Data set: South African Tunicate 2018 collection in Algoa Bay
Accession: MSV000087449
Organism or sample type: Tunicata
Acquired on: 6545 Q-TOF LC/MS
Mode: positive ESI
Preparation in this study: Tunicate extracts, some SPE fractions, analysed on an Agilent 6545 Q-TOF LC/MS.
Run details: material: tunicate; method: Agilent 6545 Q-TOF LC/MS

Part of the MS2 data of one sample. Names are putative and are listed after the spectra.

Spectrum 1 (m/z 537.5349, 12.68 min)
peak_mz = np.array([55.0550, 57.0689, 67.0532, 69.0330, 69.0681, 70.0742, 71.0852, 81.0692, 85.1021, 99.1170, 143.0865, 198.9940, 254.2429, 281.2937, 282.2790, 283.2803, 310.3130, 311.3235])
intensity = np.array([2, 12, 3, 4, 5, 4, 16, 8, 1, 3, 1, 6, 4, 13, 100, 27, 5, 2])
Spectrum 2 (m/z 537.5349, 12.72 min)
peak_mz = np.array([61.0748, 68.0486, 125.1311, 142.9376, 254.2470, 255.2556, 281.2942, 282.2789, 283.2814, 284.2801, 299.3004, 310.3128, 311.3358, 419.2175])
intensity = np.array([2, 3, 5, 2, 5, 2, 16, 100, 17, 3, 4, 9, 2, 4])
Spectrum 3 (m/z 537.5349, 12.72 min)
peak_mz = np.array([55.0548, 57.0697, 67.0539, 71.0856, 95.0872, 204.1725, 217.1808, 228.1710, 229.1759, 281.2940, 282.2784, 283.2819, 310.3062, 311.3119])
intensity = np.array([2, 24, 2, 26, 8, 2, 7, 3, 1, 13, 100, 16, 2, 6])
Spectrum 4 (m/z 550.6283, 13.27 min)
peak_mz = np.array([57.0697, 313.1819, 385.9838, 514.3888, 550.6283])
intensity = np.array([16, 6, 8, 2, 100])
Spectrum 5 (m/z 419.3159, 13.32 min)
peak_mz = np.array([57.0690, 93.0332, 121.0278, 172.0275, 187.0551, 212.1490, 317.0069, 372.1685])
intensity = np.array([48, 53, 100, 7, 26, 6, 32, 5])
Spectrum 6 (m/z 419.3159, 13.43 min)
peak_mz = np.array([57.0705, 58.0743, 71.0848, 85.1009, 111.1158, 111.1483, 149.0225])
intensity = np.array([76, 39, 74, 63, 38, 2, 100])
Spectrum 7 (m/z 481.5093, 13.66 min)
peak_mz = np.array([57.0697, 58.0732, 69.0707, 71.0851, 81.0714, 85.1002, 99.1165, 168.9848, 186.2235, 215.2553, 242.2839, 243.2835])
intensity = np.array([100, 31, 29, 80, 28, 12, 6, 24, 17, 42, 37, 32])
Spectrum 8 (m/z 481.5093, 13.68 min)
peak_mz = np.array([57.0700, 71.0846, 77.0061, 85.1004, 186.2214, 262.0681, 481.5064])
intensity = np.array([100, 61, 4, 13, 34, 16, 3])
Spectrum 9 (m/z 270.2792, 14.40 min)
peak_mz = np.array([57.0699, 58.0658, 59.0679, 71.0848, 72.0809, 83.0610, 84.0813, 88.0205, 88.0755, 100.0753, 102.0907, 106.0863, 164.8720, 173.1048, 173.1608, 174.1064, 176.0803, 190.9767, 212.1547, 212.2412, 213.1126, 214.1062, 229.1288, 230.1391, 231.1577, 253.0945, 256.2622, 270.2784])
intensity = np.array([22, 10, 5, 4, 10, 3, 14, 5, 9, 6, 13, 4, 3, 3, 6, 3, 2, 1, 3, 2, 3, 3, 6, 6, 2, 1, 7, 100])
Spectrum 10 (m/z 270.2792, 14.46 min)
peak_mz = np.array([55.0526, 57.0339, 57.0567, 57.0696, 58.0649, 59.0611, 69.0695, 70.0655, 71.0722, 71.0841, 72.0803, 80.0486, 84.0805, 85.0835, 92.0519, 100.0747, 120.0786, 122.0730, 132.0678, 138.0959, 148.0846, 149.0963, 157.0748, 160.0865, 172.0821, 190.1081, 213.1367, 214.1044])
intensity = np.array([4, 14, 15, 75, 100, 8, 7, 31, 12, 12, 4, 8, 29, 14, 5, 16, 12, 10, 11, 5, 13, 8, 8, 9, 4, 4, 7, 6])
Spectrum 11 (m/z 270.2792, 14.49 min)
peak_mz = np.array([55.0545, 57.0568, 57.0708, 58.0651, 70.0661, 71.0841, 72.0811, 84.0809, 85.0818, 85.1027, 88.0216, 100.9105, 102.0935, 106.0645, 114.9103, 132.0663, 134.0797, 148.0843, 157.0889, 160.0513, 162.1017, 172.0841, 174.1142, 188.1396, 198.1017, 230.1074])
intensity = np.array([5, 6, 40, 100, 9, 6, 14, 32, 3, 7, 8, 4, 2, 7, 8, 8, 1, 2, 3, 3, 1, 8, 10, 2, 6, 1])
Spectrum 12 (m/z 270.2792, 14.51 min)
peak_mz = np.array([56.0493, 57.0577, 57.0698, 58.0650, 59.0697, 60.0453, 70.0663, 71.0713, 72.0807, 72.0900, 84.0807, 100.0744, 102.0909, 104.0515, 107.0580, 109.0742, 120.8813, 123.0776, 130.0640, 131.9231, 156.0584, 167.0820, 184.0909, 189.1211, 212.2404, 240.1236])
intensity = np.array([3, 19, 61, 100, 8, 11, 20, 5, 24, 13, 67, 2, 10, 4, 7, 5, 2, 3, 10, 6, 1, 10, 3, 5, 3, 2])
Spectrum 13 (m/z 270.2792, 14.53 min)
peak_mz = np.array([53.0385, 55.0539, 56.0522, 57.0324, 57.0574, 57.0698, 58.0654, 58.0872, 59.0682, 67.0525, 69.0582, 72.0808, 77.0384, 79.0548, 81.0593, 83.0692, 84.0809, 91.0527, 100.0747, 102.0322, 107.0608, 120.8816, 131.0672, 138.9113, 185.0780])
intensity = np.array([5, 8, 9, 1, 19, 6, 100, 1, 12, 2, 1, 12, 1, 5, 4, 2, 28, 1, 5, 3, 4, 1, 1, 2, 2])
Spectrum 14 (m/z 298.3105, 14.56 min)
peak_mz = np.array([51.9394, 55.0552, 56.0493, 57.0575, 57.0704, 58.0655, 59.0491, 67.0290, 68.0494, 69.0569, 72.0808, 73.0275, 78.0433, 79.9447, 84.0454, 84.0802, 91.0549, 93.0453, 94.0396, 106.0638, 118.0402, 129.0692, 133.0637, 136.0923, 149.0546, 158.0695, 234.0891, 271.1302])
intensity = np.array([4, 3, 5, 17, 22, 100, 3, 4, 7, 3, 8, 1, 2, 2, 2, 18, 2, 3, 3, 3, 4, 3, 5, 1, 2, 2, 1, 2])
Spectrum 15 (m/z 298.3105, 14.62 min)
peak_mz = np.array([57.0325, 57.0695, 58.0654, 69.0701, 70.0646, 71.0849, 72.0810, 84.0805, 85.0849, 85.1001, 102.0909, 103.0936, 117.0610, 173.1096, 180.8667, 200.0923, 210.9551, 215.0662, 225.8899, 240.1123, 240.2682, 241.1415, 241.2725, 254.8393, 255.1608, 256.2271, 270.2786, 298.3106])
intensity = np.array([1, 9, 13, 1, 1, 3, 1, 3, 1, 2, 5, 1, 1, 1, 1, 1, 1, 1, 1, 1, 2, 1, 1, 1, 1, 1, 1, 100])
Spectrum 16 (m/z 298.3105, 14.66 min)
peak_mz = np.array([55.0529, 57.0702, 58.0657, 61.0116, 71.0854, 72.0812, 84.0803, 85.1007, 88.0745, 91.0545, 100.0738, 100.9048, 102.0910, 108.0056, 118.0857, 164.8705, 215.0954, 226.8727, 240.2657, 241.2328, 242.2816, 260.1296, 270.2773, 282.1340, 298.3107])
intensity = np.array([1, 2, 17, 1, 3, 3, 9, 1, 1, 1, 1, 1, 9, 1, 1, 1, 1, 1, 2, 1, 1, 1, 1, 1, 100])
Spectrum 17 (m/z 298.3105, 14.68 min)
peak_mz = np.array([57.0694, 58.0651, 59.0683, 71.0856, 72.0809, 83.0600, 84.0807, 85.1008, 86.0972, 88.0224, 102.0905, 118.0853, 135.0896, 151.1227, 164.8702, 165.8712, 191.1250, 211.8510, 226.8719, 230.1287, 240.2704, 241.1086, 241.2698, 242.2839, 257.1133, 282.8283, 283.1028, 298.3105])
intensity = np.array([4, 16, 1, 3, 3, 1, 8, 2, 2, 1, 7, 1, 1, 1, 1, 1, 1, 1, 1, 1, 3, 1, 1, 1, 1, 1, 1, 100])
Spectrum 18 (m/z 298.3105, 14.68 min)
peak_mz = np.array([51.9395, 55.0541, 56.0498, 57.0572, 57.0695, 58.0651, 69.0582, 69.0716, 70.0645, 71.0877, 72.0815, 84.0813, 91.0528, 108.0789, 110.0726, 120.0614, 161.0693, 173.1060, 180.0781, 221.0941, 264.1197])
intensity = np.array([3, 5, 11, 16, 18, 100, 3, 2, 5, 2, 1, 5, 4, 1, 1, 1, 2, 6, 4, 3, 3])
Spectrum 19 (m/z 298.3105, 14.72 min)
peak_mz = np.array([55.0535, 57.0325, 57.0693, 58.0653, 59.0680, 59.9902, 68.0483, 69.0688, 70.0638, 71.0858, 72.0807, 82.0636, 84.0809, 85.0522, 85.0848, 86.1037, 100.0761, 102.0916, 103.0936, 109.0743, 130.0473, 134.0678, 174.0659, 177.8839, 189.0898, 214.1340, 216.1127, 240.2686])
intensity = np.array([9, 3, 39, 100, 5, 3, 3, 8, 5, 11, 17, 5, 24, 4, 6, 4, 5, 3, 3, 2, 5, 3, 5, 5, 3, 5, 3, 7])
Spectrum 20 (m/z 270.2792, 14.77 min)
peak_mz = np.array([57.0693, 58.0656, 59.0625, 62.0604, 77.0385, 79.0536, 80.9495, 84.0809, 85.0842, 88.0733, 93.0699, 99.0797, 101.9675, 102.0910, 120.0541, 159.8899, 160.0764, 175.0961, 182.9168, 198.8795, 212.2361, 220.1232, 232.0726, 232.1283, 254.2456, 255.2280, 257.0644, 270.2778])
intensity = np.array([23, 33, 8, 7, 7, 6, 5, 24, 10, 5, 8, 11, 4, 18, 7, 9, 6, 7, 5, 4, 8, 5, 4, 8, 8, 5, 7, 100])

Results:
1 (537.5349): Ion C34H69N2O2+, likely [M+H]+ of C34H68N2O2; structure open. (p = 0.96).
Fragment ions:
57.0689 C4H9+
71.0852 C5H11+
81.0692 C6H9+
281.2937 C18H37N2+
282.2790 C18H36NO+
Ranked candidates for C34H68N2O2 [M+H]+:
N-[2-(hexadecanoylamino)ethyl]hexadecanamide, CCCCCCCCCCCCCCCC(=O)NCCNC(=O)CCCCCCCCCCCCCCC: 0.50
something else: 0.50
2 (537.5349): Ion C34H69N2O2+, likely [M+H]+ of C34H68N2O2; structure open.
Fragment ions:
254.2470 C16H32NO+
281.2942 C18H37N2+
282.2789 C18H36NO+
Ranked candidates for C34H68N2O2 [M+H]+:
N-[2-(hexadecanoylamino)ethyl]hexadecanamide, CCCCCCCCCCCCCCCC(=O)NCCNC(=O)CCCCCCCCCCCCCCC: 0.50
something else: 0.50
3 (537.5349): Ion C34H69N2O2+, likely [M+H]+ of C34H68N2O2; structure open.
Fragment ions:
57.0697 C4H9+
71.0856 C5H11+
281.2940 C18H37N2+
282.2784 C18H36NO+
Ranked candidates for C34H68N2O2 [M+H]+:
N-[2-(hexadecanoylamino)ethyl]hexadecanamide, CCCCCCCCCCCCCCCC(=O)NCCNC(=O)CCCCCCCCCCCCCCC: 0.50
something else: 0.50
4 (550.6283): The ion is C38H80N+. (p = 0.95).
Fragment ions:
57.0697 C4H9+
550.6283 C38H80N+ precursor
5 (419.3159): The ion is C26H43O4+. (p = 1.00).
Fragment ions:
57.0690 C4H9+
93.0332 C6H5O+
121.0278 C7H5O2+
Ranked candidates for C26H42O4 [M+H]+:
Diisononyl phthalate, CC(C)CCCCCCOC(=O)c1ccccc1C(=O)OCCCCCCC(C)C: 0.11
something else: 0.89
6 (419.3159): Level 4: C26H42O4 | [M+H]+.
Fragment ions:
57.0705 C4H9+
71.0848 C5H11+
85.1009 C6H13+
111.1158 C8H15+
149.0225 C8H5O3+
7 (481.5093): The ion is C31H65N2O+. (p = 1.00).
Fragment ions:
57.0697 C4H9+
69.0707 C5H9+
71.0851 C5H11+
85.1002 C6H13+
99.1165 C7H15+
242.2839 C16H36N+
8 (481.5093): The ion is C31H65N2O+. (p = 1.00).
Fragment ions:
57.0700 C4H9+
71.0846 C5H11+
85.1004 C6H13+
186.2214 C12H28N+
481.5064 C31H65N2O+ precursor
9 (270.2792): Ion C17H36NO+, likely [M+H]+ of C17H35NO; structure open.
Fragment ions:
57.0699 C4H9+
58.0658 C3H8N+
71.0848 C5H11+ (C12H25NO lost)
72.0809 C4H10N+ (C13H26O lost)
84.0813 C5H10N+ (C12H26O lost)
88.0755 C4H10NO+ (C13H26 lost)
100.0753 C5H10NO+ (C12H26 lost)
102.0907 C5H12NO+ (C12H24 lost)
256.2622 C16H34NO+ (CH2 lost)
270.2784 C17H36NO+ precursor
Ranked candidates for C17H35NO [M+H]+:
4-tridecylmorpholine, CCCCCCCCCCCCCN1CCOCC1: 0.29
4-(11-methyldodecyl)morpholine, CC(C)CCCCCCCCCCN1CCOCC1: 0.04
something else: 0.67
10 (270.2792): The ion is C17H36NO+. (p = 1.00).
Fragment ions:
57.0339 C3H5O+
57.0696 C4H9+
58.0649 C3H8N+
69.0695 C5H9+
70.0655 C4H8N+
72.0803 C4H10N+ (C13H26O lost)
84.0805 C5H10N+ (C12H26O lost)
100.0747 C5H10NO+ (C12H26 lost)
11 (270.2792): The ion is C17H36NO+.
Fragment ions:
55.0545 C4H7+
57.0708 C4H9+
58.0651 C3H8N+
72.0811 C4H10N+ (C13H26O lost)
84.0809 C5H10N+ (C12H26O lost)
12 (270.2792): The ion is C17H36NO+. (p = 1.00).
Fragment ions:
57.0698 C4H9+
58.0650 C3H8N+
60.0453 C2H6NO+
72.0807 C4H10N+ (C13H26O lost)
84.0807 C5H10N+ (C12H26O lost)
102.0909 C5H12NO+ (C12H24 lost)
13 (270.2792): The ion is C17H36NO+.
Fragment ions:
53.0385 C4H5+
55.0539 C4H7+
57.0698 C4H9+
58.0654 C3H8N+
72.0808 C4H10N+ (C13H26O lost)
79.0548 C6H7+ (C11H29NO lost)
84.0809 C5H10N+ (C12H26O lost)
100.0747 C5H10NO+ (C12H26 lost)
14 (298.3105): The ion is C19H40NO+. (p = 0.99).
Fragment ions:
56.0493 C3H6N+
57.0704 C4H9+
58.0655 C3H8N+
68.0494 C4H6N+
72.0808 C4H10N+
84.0802 C5H10N+
Ranked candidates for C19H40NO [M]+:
dimethyl-(oxiran-2-ylmethyl)-tetradecylazanium, CCCCCCCCCCCCCC[N+](C)(C)CC1CO1: 0.13
something else: 0.87
15 (298.3105): The ion is C19H40NO+. (p = 1.00).
Fragment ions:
57.0325 C3H5O+
57.0695 C4H9+
58.0654 C3H8N+
69.0701 C5H9+
70.0646 C4H8N+
71.0849 C5H11+
72.0810 C4H10N+
84.0805 C5H10N+
102.0909 C5H12NO+ (C14H28 lost)
240.2682 C16H34N+ (C3H6O lost)
270.2786 C17H36NO+ (C2H4 lost)
298.3106 C19H40NO+ precursor
16 (298.3105): The ion is C19H40NO+.
Fragment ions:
57.0702 C4H9+
58.0657 C3H8N+
71.0854 C5H11+
72.0812 C4H10N+
84.0803 C5H10N+
85.1007 C6H13+
102.0910 C5H12NO+ (C14H28 lost)
298.3107 C19H40NO+ precursor
Ranked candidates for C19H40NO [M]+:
dimethyl-(oxiran-2-ylmethyl)-tetradecylazanium, CCCCCCCCCCCCCC[N+](C)(C)CC1CO1: 0.13
something else: 0.87
17 (298.3105): The ion is C19H40NO+.
Fragment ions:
57.0694 C4H9+
58.0651 C3H8N+
71.0856 C5H11+
72.0809 C4H10N+
84.0807 C5H10N+
85.1008 C6H13+
86.0972 C5H12N+
102.0905 C5H12NO+ (C14H28 lost)
242.2839 C16H36N+ (C3H4O lost)
298.3105 C19H40NO+ precursor
18 (298.3105): The ion is C19H40NO+. (p = 0.99).
Fragment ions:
55.0541 C4H7+
56.0498 C3H6N+
57.0695 C4H9+
58.0651 C3H8N+
70.0645 C4H8N+
84.0813 C5H10N+
Ranked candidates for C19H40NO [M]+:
dimethyl-(oxiran-2-ylmethyl)-tetradecylazanium, CCCCCCCCCCCCCC[N+](C)(C)CC1CO1: 0.13
something else: 0.87
19 (298.3105): The ion is C19H40NO+. (p = 0.99).
Fragment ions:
55.0535 C4H7+
57.0693 C4H9+
58.0653 C3H8N+
71.0858 C5H11+
72.0807 C4H10N+
84.0809 C5H10N+
100.0761 C5H10NO+ (C14H30 lost)
240.2686 C16H34N+ (C3H6O lost)
Ranked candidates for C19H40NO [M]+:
dimethyl-(oxiran-2-ylmethyl)-tetradecylazanium, CCCCCCCCCCCCCC[N+](C)(C)CC1CO1: 0.13
something else: 0.87
20 (270.2792): The ion is C17H36NO+. (p = 0.93).
Fragment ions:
57.0693 C4H9+
58.0656 C3H8N+
62.0604 C2H8NO+
79.0536 C6H7+ (C11H29NO lost)
84.0809 C5H10N+ (C12H26O lost)
93.0699 C7H9+ (C10H27NO lost)
99.0797 C6H11O+ (C11H25N lost)
102.0910 C5H12NO+ (C12H24 lost)
212.2361 C14H30N+ (C3H6O lost)
270.2778 C17H36NO+ precursor
